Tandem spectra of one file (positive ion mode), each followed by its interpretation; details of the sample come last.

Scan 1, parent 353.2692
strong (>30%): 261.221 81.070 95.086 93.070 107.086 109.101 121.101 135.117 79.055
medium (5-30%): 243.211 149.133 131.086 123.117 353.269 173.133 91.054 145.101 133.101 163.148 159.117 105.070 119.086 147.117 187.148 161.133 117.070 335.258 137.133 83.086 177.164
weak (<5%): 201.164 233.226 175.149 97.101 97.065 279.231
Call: Ion formula C21H37O4+; adduct and structure open. Retention 11.2 min.
Fragment ions: 79.055 C6H7+; 81.070 C6H9+; 83.086 C6H11+; 91.054 C7H7+; 93.070 C7H9+; 95.086 C7H11+; 97.065 C6H9O+; 97.101 C7H13+; 105.070 C8H9+; 107.086 C8H11+; 109.101 C8H13+; 117.070 C9H9+; 119.086 C9H11+; 121.101 C9H13+; 123.117 C9H15+; 131.086 C10H11+; 133.101 C10H13+; 135.117 C10H15+; 137.133 C10H17+; 145.101 C11H13+; 147.117 C11H15+; 149.133 C11H17+; 159.117 C12H15+; 161.133 C12H17+; 163.148 C12H19+; 173.133 C13H17+; 175.149 C13H19+; 177.164 C13H21+; 187.148 C14H19+; 233.226 C17H29+; 243.211 C18H27+; 261.221 C18H29O+ (C3H8O3 lost); 335.258 C21H35O3+ (H2O lost); 353.269 precursor

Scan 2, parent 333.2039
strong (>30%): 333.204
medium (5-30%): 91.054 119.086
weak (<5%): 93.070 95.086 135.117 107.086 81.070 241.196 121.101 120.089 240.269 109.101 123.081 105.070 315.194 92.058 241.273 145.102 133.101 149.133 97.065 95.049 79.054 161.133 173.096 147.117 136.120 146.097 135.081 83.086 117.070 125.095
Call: Ion C18H30NaO4+, likely [M+Na]+ of C18H30O4; structure open. Retention 11.4 min.
Fragment ions: 79.054 C6H7+; 81.070 C6H9+; 83.086 C6H11+; 91.054 C7H7+; 93.070 C7H9+; 95.049 C6H7O+; 95.086 C7H11+; 97.065 C6H9O+; 105.070 C8H9+; 107.086 C8H11+; 109.101 C8H13+; 117.070 C9H9+; 119.086 C9H11+; 121.101 C9H13+; 123.081 C8H11O+; 125.095 C8H13O+; 133.101 C10H13+; 135.081 C9H11O+; 135.117 C10H15+; 145.102 C11H13+; 147.117 C11H15+; 149.133 C11H17+; 161.133 C12H17+; 173.096 C12H13O+; 241.196 C18H25+ (H5NaO4 lost); 315.194 C18H28NaO3+ (H2O lost); 333.204 precursor

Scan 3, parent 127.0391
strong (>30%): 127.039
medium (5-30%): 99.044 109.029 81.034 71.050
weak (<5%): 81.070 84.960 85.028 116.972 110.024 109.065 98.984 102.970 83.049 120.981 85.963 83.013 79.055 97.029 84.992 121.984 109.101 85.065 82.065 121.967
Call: Ion formula C6H7O3+; adduct and structure open. Retention 10.6 min.
Fragment ions: 71.050 C4H7O+ (C2O2 lost); 81.034 C5H5O+ (CH2O2 lost); 83.013 C4H3O2+ (C2H4O lost); 83.049 C5H7O+ (CO2 lost); 84.992 C3HO3+ (C3H6 lost); 85.028 C4H5O2+ (C2H2O lost); 97.029 C5H5O2+ (CH2O lost); 99.044 C5H7O2+ (CO lost); 109.029 C6H5O2+ (H2O lost); 127.039 precursor

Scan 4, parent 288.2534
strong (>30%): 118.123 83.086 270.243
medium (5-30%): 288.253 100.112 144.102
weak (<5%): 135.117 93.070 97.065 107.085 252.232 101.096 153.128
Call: Ion C16H34NO3+, likely [M+H]+ of C16H33NO3; structure open. Likely class: Fatty Acyls. Retention 10.8 min.
Fragment ions: 83.086 C6H11+; 100.112 C6H14N+; 118.123 C6H16NO+; 144.102 C7H14NO2+; 270.243 C16H32NO2+ (H2O lost); 288.253 precursor

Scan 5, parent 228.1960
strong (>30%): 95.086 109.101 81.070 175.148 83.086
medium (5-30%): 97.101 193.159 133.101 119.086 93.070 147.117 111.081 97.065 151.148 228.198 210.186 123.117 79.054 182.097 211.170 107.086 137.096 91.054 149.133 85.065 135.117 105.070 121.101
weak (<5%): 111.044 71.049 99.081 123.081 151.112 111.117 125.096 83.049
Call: Ion formula C13H26NO2+; adduct and structure open. Retention 10.5 min.
Fragment ions: 71.049 C4H7O+; 79.054 C6H7+; 81.070 C6H9+; 83.086 C6H11+; 85.065 C5H9O+; 91.054 C7H7+; 93.070 C7H9+; 95.086 C7H11+; 97.065 C6H9O+; 97.101 C7H13+; 105.070 C8H9+; 107.086 C8H11+; 109.101 C8H13+; 111.044 C6H7O2+; 111.081 C7H11O+; 119.086 C9H11+; 121.101 C9H13+; 123.117 C9H15+; 133.101 C10H13+ (C3H13NO2 lost); 135.117 C10H15+ (C3H11NO2 lost); 147.117 C11H15+ (C2H11NO2 lost); 149.133 C11H17+ (C2H9NO2 lost); 151.148 C11H19+ (C2H7NO2 lost); 175.148 C13H19+ (2 H2O + NH3 lost); 193.159 C13H21O+ (H2O + NH3 lost); 210.186 C13H24NO+ (H2O lost); 211.170 C13H23O2+ (NH3 lost); 228.198 precursor

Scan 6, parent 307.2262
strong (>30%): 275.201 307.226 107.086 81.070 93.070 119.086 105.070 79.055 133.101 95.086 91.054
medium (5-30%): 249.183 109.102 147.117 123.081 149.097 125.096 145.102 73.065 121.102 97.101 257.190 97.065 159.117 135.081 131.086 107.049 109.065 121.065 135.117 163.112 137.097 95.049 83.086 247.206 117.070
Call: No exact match. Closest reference: FA 18:2;O3 ([M+H-2H2O]+ 293.2111), shifted by +14.0157 (+CH2). Ion formula C19H31O3+. Likely change: one more CH2 (methylated form or homolog). The scaffold is a hypothesis. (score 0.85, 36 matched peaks). Retention 11.3 min.
Fragment ions: 79.055 C6H7+; 81.070 C6H9+; 83.086 C6H11+; 91.054 C7H7+; 93.070 C7H9+; 95.049 C6H7O+; 95.086 C7H11+; 97.065 C6H9O+; 97.101 C7H13+; 105.070 C8H9+; 107.049 C7H7O+; 107.086 C8H11+; 109.065 C7H9O+; 109.102 C8H13+; 117.070 C9H9+; 119.086 C9H11+; 121.065 C8H9O+; 121.102 C9H13+; 123.081 C8H11O+; 125.096 C8H13O+; 131.086 C10H11+; 133.101 C10H13+; 135.081 C9H11O+; 135.117 C10H15+; 137.097 C9H13O+; 145.102 C11H13+; 147.117 C11H15+; 149.097 C10H13O+; 159.117 C12H15+; 163.112 C11H15O+; 247.206 C17H27O+ (C2H4O2 lost); 257.190 C18H25O+ (CH6O2 lost); 275.201 C18H27O2+ (CH4O lost); 307.226 precursor

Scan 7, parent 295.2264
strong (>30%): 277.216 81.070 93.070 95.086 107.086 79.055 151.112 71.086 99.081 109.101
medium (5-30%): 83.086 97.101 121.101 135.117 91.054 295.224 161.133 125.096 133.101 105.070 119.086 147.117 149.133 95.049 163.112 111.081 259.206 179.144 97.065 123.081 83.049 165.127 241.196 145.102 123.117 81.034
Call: Ion formula C18H31O3+; adduct and structure open. Retention 10.6 min.
Fragment ions: 71.086 C5H11+; 79.055 C6H7+; 81.034 C5H5O+; 81.070 C6H9+; 83.049 C5H7O+; 83.086 C6H11+; 91.054 C7H7+; 93.070 C7H9+; 95.049 C6H7O+; 95.086 C7H11+; 97.065 C6H9O+; 97.101 C7H13+; 99.081 C6H11O+; 105.070 C8H9+; 107.086 C8H11+; 109.101 C8H13+; 111.081 C7H11O+; 119.086 C9H11+; 121.101 C9H13+; 123.081 C8H11O+; 123.117 C9H15+; 125.096 C8H13O+; 133.101 C10H13+; 135.117 C10H15+; 145.102 C11H13+; 147.117 C11H15+; 149.133 C11H17+; 151.112 C10H15O+; 161.133 C12H17+; 163.112 C11H15O+; 165.127 C11H17O+; 179.144 C12H19O+; 241.196 C18H25+ (3 H2O lost); 259.206 C18H27O+ (2 H2O lost); 277.216 C18H29O2+ (H2O lost); 295.224 precursor

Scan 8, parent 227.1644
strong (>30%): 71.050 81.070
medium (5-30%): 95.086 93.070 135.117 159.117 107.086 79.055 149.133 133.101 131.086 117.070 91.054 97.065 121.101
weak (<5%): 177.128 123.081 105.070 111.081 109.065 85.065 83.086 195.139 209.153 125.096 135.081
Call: Ion formula C13H23O3+; adduct and structure open. Retention 10.6 min.
Fragment ions: 71.050 C4H7O+; 79.055 C6H7+; 81.070 C6H9+; 91.054 C7H7+; 93.070 C7H9+; 95.086 C7H11+; 97.065 C6H9O+; 107.086 C8H11+; 117.070 C9H9+; 121.101 C9H13+; 131.086 C10H11+ (C3H12O3 lost); 133.101 C10H13+ (C3H10O3 lost); 135.117 C10H15+ (C3H8O3 lost); 149.133 C11H17+ (C2H6O3 lost); 159.117 C12H15+ (CH8O3 lost); 177.128 C12H17O+ (CH6O2 lost)

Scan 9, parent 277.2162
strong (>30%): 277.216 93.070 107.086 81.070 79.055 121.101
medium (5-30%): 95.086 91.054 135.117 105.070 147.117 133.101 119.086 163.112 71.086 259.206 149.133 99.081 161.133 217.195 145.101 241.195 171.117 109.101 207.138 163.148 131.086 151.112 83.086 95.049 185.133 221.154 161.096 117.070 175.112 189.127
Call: Ion formula C18H29O2+; adduct and structure open. Retention 11.0 min.
Fragment ions: 71.086 C5H11+; 79.055 C6H7+; 81.070 C6H9+; 83.086 C6H11+; 91.054 C7H7+; 93.070 C7H9+; 95.049 C6H7O+; 95.086 C7H11+; 99.081 C6H11O+; 105.070 C8H9+; 107.086 C8H11+; 109.101 C8H13+; 117.070 C9H9+; 119.086 C9H11+; 121.101 C9H13+; 131.086 C10H11+; 133.101 C10H13+; 135.117 C10H15+; 145.101 C11H13+; 147.117 C11H15+; 149.133 C11H17+; 151.112 C10H15O+; 161.096 C11H13O+; 161.133 C12H17+; 163.112 C11H15O+; 163.148 C12H19+; 175.112 C12H15O+; 189.127 C13H17O+ (C5H12O lost); 207.138 C13H19O2+ (C5H10 lost); 217.195 C16H25+ (C2H4O2 lost); 221.154 C14H21O2+ (C4H8 lost); 241.195 C18H25+ (2 H2O lost); 259.206 C18H27O+ (H2O lost); 277.216 precursor

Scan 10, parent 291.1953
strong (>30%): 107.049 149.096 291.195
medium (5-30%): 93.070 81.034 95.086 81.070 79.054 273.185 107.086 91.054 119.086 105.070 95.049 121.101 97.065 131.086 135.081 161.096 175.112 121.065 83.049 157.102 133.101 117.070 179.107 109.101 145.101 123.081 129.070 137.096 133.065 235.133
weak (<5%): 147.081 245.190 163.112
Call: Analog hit: FA 18:3;O | [M+H-H2O]+ | delta +13.9793 | +O -H2. Ion formula C18H27O3+. Probably CH2 oxidized to a carbonyl; the site is not known. The formula is firmer than the structure. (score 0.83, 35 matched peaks). Retention 11.1 min.
Fragment ions: 79.054 C6H7+; 81.034 C5H5O+; 81.070 C6H9+; 83.049 C5H7O+; 91.054 C7H7+; 93.070 C7H9+; 95.049 C6H7O+; 95.086 C7H11+; 97.065 C6H9O+; 105.070 C8H9+; 107.049 C7H7O+; 107.086 C8H11+; 109.101 C8H13+; 117.070 C9H9+; 119.086 C9H11+; 121.065 C8H9O+; 121.101 C9H13+; 123.081 C8H11O+; 129.070 C10H9+; 131.086 C10H11+; 133.065 C9H9O+; 133.101 C10H13+; 135.081 C9H11O+; 137.096 C9H13O+; 145.101 C11H13+; 147.081 C10H11O+; 149.096 C10H13O+; 157.102 C12H13+; 161.096 C11H13O+; 163.112 C11H15O+; 175.112 C12H15O+; 235.133 C14H19O3+ (C4H8 lost); 273.185 C18H25O2+ (H2O lost); 291.195 precursor

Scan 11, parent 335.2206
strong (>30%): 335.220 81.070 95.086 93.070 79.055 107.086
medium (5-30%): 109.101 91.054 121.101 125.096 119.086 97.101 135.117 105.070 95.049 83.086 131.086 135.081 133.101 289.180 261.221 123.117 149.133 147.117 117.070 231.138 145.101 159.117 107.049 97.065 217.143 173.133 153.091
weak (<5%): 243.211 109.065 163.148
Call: Ion C18H32NaO4+, likely [M+Na]+ of C18H32O4; structure open. Retention 11.3 min.
Fragment ions: 79.055 C6H7+; 81.070 C6H9+; 83.086 C6H11+; 91.054 C7H7+; 93.070 C7H9+; 95.049 C6H7O+; 95.086 C7H11+; 97.065 C6H9O+; 97.101 C7H13+; 105.070 C8H9+; 107.049 C7H7O+; 107.086 C8H11+; 109.065 C7H9O+; 109.101 C8H13+; 117.070 C9H9+; 119.086 C9H11+; 121.101 C9H13+; 123.117 C9H15+; 125.096 C8H13O+; 131.086 C10H11+; 133.101 C10H13+; 135.081 C9H11O+; 135.117 C10H15+; 145.101 C11H13+; 147.117 C11H15+; 149.133 C11H17+; 153.091 C9H13O2+; 159.117 C12H15+; 163.148 C12H19+; 173.133 C13H17+; 217.143 C11H21O4+; 243.211 C18H27+ (H5NaO4 lost); 261.221 C18H29O+ (H3NaO3 lost); 335.220 precursor

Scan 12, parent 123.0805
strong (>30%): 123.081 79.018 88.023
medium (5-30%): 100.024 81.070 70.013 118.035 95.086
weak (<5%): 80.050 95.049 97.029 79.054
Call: Ion C8H11O+, likely [M+H]+ of C8H10O; structure open. Retention 10.8 min.
Ranked candidates for C8H10O [M+H]+: 4-Ethylphenol, CCc1ccc(O)cc1: 0.13; 1-Phenylethanol, CC(O)c1ccccc1: 0.05; 2-Methylbenzyl alcohol, Cc1ccccc1CO: 0.04; 2,6-Xylenol, Cc1cccc(C)c1O: 0.03; something else: 0.75
Fragment ions: 79.018 C5H3O+ (C3H8 lost); 81.070 C6H9+ (C2H2O lost); 95.049 C6H7O+ (C2H4 lost); 95.086 C7H11+ (CO lost); 123.081 precursor

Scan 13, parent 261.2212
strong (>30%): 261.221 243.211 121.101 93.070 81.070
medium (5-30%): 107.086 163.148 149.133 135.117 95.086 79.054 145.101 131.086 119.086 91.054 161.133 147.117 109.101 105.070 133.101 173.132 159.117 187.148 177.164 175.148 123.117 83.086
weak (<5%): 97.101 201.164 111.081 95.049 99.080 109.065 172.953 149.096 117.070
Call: Ion formula C18H29O+; adduct and structure open. Retention 11.1 min.
Fragment ions: 79.054 C6H7+; 81.070 C6H9+; 83.086 C6H11+; 91.054 C7H7+; 93.070 C7H9+; 95.049 C6H7O+; 95.086 C7H11+; 97.101 C7H13+; 99.080 C6H11O+; 105.070 C8H9+; 107.086 C8H11+; 109.065 C7H9O+; 109.101 C8H13+; 111.081 C7H11O+; 117.070 C9H9+; 119.086 C9H11+; 121.101 C9H13+; 123.117 C9H15+; 131.086 C10H11+; 133.101 C10H13+; 135.117 C10H15+; 145.101 C11H13+; 147.117 C11H15+; 149.096 C10H13O+; 149.133 C11H17+; 159.117 C12H15+; 161.133 C12H17+; 163.148 C12H19+ (C6H10O lost); 173.132 C13H17+ (C5H12O lost); 175.148 C13H19+ (C5H10O lost); 177.164 C13H21+ (C5H8O lost); 187.148 C14H19+ (C4H10O lost); 201.164 C15H21+ (C3H8O lost); 243.211 C18H27+ (H2O lost); 261.221 precursor

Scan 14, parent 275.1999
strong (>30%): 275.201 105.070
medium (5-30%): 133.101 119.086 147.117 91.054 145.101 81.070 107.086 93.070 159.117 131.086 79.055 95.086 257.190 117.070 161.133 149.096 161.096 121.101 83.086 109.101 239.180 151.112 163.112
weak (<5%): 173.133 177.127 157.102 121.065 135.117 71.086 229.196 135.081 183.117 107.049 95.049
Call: Ion formula C18H27O2+; adduct and structure open. Possibly formed in the source. Retention 10.9 min.
Fragment ions: 71.086 C5H11+; 79.055 C6H7+; 81.070 C6H9+; 83.086 C6H11+; 91.054 C7H7+; 93.070 C7H9+; 95.049 C6H7O+; 95.086 C7H11+; 105.070 C8H9+; 107.049 C7H7O+; 107.086 C8H11+; 109.101 C8H13+; 117.070 C9H9+; 119.086 C9H11+; 121.065 C8H9O+; 121.101 C9H13+; 131.086 C10H11+; 133.101 C10H13+; 135.081 C9H11O+; 135.117 C10H15+; 145.101 C11H13+; 147.117 C11H15+; 149.096 C10H13O+; 151.112 C10H15O+; 157.102 C12H13+; 159.117 C12H15+; 161.096 C11H13O+; 161.133 C12H17+; 163.112 C11H15O+; 173.133 C13H17+; 177.127 C12H17O+ (C6H10O lost); 229.196 C17H25+ (CH2O2 lost); 239.180 C18H23+ (2 H2O lost); 257.190 C18H25O+ (H2O lost); 275.201 precursor

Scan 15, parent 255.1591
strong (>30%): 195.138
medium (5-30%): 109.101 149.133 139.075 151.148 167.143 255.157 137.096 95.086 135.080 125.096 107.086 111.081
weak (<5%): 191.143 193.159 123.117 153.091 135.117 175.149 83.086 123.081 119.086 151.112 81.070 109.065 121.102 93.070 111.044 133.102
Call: Ion formula C14H23O4+; adduct and structure open. Retention 10.7 min.
Fragment ions: 95.086 C7H11+; 107.086 C8H11+; 109.101 C8H13+; 111.081 C7H11O+; 123.117 C9H15+; 125.096 C8H13O+; 135.080 C9H11O+; 137.096 C9H13O+; 139.075 C8H11O2+; 149.133 C11H17+; 151.148 C11H19+; 167.143 C11H19O+ (C3H4O3 lost); 191.143 C13H19O+ (CH2O2 + H2O lost); 193.159 C13H21O+ (CH2O3 lost); 195.138 C12H19O2+ (C2H4O2 lost); 255.157 precursor

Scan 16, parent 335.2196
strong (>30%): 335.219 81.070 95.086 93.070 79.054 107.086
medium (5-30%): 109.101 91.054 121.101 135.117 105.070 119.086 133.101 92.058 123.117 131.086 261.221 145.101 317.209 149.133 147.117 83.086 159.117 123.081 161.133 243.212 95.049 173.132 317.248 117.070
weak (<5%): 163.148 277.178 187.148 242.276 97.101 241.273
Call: Ion C18H32NaO4+, likely [M+Na]+ of C18H32O4; structure open. Retention 10.9 min.
Fragment ions: 79.054 C6H7+; 81.070 C6H9+; 83.086 C6H11+; 91.054 C7H7+; 93.070 C7H9+; 95.049 C6H7O+; 95.086 C7H11+; 97.101 C7H13+; 105.070 C8H9+; 107.086 C8H11+; 109.101 C8H13+; 117.070 C9H9+; 119.086 C9H11+; 121.101 C9H13+; 123.081 C8H11O+; 123.117 C9H15+; 131.086 C10H11+; 133.101 C10H13+; 135.117 C10H15+; 145.101 C11H13+; 147.117 C11H15+; 149.133 C11H17+; 159.117 C12H15+; 161.133 C12H17+; 163.148 C12H19+; 173.132 C13H17+; 243.212 C18H27+ (H5NaO4 lost); 261.221 C18H29O+ (H3NaO3 lost); 277.178 C15H26NaO3+ (C3H6O lost); 317.209 C18H30NaO3+ (H2O lost); 335.219 precursor

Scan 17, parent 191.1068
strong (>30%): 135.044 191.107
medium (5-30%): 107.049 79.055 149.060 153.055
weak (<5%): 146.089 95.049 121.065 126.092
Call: Ion formula C12H15O2+; adduct and structure open. Retention 10.8 min.
Fragment ions: 79.055 C6H7+; 107.049 C7H7O+ (C5H8O lost); 135.044 C8H7O2+ (C4H8 lost); 149.060 C9H9O2+ (C3H6 lost); 191.107 precursor

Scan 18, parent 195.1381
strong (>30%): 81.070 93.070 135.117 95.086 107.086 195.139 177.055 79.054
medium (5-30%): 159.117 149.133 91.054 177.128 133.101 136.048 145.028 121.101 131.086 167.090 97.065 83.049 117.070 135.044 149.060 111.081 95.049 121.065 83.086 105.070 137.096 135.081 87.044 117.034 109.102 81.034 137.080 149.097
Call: Ion formula C12H19O2+; adduct and structure open. Retention 10.6 min.
Fragment ions: 79.054 C6H7+; 81.034 C5H5O+; 81.070 C6H9+; 83.049 C5H7O+; 83.086 C6H11+; 87.044 C4H7O2+; 91.054 C7H7+; 93.070 C7H9+; 95.049 C6H7O+; 95.086 C7H11+; 97.065 C6H9O+ (C6H10O lost); 105.070 C8H9+ (C4H10O2 lost); 107.086 C8H11+ (C4H8O2 lost); 109.102 C8H13+ (C4H6O2 lost); 111.081 C7H11O+ (C5H8O lost); 117.070 C9H9+ (C3H10O2 lost); 121.065 C8H9O+ (C4H10O lost); 121.101 C9H13+ (C3H6O2 lost); 131.086 C10H11+ (C2H8O2 lost); 133.101 C10H13+ (C2H6O2 lost); 135.081 C9H11O+ (C3H8O lost); 135.117 C10H15+ (C2H4O2 lost); 137.096 C9H13O+ (C3H6O lost); 149.097 C10H13O+ (C2H6O lost); 149.133 C11H17+ (CH2O2 lost); 159.117 C12H15+ (2 H2O lost); 177.128 C12H17O+ (H2O lost); 195.139 precursor

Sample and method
Instrument: Q Exactive
Run details: run type: pooled QC; method: Scherzo column, positive ESI, Q Exactive
Title: Tomato Endophyte Positive Mode
